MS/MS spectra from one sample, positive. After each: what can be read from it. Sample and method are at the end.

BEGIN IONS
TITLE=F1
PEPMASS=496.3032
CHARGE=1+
86.0966 13 C5H12N+
104.1072 20 C5H14NO+
184.0736 100 C5H15NO4P+
END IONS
Lipid PC 15:0 (C23H46NO8P, [M+H]+); chains and positions are not fixed. Estimated probability 0.94. RT = 3.7 min

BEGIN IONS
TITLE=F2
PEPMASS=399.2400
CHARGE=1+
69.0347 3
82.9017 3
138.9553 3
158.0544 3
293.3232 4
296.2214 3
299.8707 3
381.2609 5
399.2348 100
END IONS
No confident match or formula. RT = 3.6 min

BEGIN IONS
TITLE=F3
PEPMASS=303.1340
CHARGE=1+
124.0759 22 C7H10NO+
180.1022 100 C10H14NO2+
243.1134 6 C14H15N2O2+ loss of C2H4O2
257.1289 21 C15H17N2O2+ loss of CH2O2
285.1225 16 C16H17N2O3+ loss of H2O
END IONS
Ion C16H19N2O4+, likely [M+H]+ of C16H18N2O4; structure open. Estimated probability 0.91. RT = 3.6 min.
Candidates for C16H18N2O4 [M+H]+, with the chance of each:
C=CC1=C(C)C(=CC2=C(C)C(CCC(=O)O)C(=O)N2)NC1=O, p=0.17
something else, p=0.83

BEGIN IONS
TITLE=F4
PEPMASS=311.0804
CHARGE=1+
68.0499 6
92.0496 5 C6H6N+ (piece *c1ccc(N)cc1)
108.0445 37 C6H6NO+
155.0688 5
156.0116 68 C6H6NO2S+ (piece *S(=O)(=O)c1ccc(N)cc1)
156.0770 88 C6H10N3O2+ (piece *Nc1cc(OC)nc(OC)n1)
218.0233 12 C6H8N3O4S+ (piece *S(=O)(=O)Nc1cc(OC)nc(OC)n1)
245.1035 19 C12H13N4O2+ loss of H2O2S
311.0807 100 C12H15N4O4S+ precursor
END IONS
Sulfadimethoxine, C12H14N4O4S, [M+H]+, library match (level 2). SMILES COc1cc(NS(=O)(=O)c2ccc(N)cc2)nc(OC)n1. (Benzenoids / Benzene and substituted derivatives). RT = 3.6 min

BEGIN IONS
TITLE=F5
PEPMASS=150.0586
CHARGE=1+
56.0501 100 C3H6N+ loss of C2H6O2S
61.0112 46 C2H5S+ loss of C3H7NO2
87.0263 6 C4H7S+ loss of CH5NO2
91.0546 6
93.0701 21
102.0553 35 C4H8NO2+ loss of CH4S
104.0529 98 C4H10NS+ loss of CH2O2
105.0697 6
107.0855 8
133.0319 73 C5H9O2S+ loss of NH3
END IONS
Level 2: Methionine | C5H11NO2S | [M+H]+ | CSCCC(N)C(=O)O. Belongs to Organic acids and derivatives / Carboxylic acids and derivatives. RT = 3.6 min

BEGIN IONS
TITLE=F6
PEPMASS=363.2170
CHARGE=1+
95.0856 9 C7H11+
105.0701 18 C8H9+
107.0857 6 C8H11+
119.0858 9 C9H11+
147.1170 55 C11H15+
165.1277 6 C11H17O+
175.1119 100 C12H15O+
193.1225 98 C12H17O2+
345.2066 54 C21H29O4+ loss of H2O
363.2170 58 C21H31O5+ precursor
END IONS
Ion formula C21H31O5+; adduct and structure open. Estimated probability 1.00. RT = 3.6 min.
Candidates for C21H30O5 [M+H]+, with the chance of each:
Poststerone, CC(=O)C1CCC2(O)C3=CC(=O)C4CC(O)C(O)CC4(C)C3CCC12C, p=0.12
Chaetopenoid D, CCC(C=CC=CC(=O)OC1C=CC2=CC(O)C(O)CC2(C)C1C)CO, p=0.11
something else, p=0.77

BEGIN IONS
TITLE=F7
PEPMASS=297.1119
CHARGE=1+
105.0701 6 C8H9+
107.0494 8 C7H7O+
123.0444 6 C7H7O2+
133.0649 86 C9H9O+
149.0599 100 C9H9O2+
165.0548 10 C9H9O3+
279.1022 18 C18H15O3+ loss of H2O
297.1116 36 C18H17O4+ precursor
END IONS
Ion formula C18H17O4+; adduct and structure open. Estimated probability 1.00. RT = 3.6 min

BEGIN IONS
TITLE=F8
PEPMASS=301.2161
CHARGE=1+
107.0857 9 C8H11+
109.1017 24 C8H13+
133.1016 14 C10H13+
145.1012 11 C11H13+
159.1170 25 C12H15+
171.1170 9 C13H15+
241.0974 12
255.2117 12 C19H27+ loss of CH2O2
283.2060 11 C20H27O+ loss of H2O
301.2148 100 C20H29O2+ precursor
END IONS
Ion formula C20H29O2+; adduct and structure open. Estimated probability 1.00. RT = 3.6 min

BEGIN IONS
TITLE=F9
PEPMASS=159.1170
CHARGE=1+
84.9610 4
91.0543 4 C7H7+ loss of C5H8
117.0701 15 C9H9+ loss of C3H6
128.9504 4
131.0859 18 C10H11+ loss of C2H4
144.0936 5 C11H12+•
159.1172 100 C12H15+ precursor
END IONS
Ion formula C12H15+; adduct and structure open. Estimated probability 0.99. RT = 3.6 min

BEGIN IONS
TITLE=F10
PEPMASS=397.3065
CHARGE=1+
67.0544 11 C5H7+
72.0812 56 C4H10N+
81.0702 17 C6H9+
123.1170 8 C9H15+
255.1757 15
344.2584 39 C22H34NO2+ loss of 2 H2O + NH3
361.2852 65 C22H37N2O2+ loss of 2 H2O
362.2704 16 C22H36NO3+ loss of H2O + NH3
379.2962 100 C22H39N2O3+ loss of H2O
397.3071 47 C22H41N2O4+ precursor
END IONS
Ion C22H41N2O4+, likely [M+H]+ of C22H40N2O4; structure open. Estimated probability 0.94. RT = 3.6 min

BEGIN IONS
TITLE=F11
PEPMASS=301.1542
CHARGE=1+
124.0760 11 C7H10NO+
135.0684 5
136.0764 5 C8H10NO+
148.0759 100 C9H10NO+
149.0844 6
255.1133 12 C15H15N2O2+ loss of C2H6O
273.1608 8 C16H21N2O2+ loss of CO
301.1560 5 C17H21N2O3+ precursor
END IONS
Ion formula C17H21N2O3+; adduct and structure open. Estimated probability 1.00. RT = 3.6 min

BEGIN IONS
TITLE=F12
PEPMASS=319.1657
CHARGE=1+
124.0758 7 C7H10NO+
148.0759 96 C9H10NO+
166.0865 100 C9H12NO2+
176.0708 6 C10H10NO2+
194.0814 61 C10H12NO3+
273.1598 22 C16H21N2O2+ loss of CH2O2
301.1545 11 C17H21N2O3+ loss of H2O
END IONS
Ion C17H23N2O4+, likely [M+H]+ of C17H22N2O4; structure open. Estimated probability 0.95. RT = 3.6 min

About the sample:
Organism: Mus musculus
Acquired on: Q Exactive
Setting: chronic disruption of rhythms
Method: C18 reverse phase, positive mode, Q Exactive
Strain: C57BL/6N
Material: feces
Latitude and longitude as deposited: 40.10 N, 107.25 W
Social defeat: SD
Time: day -1
Treatment: vehicle (borate-buffered saline)
Dataset: ONR Primary - Stool
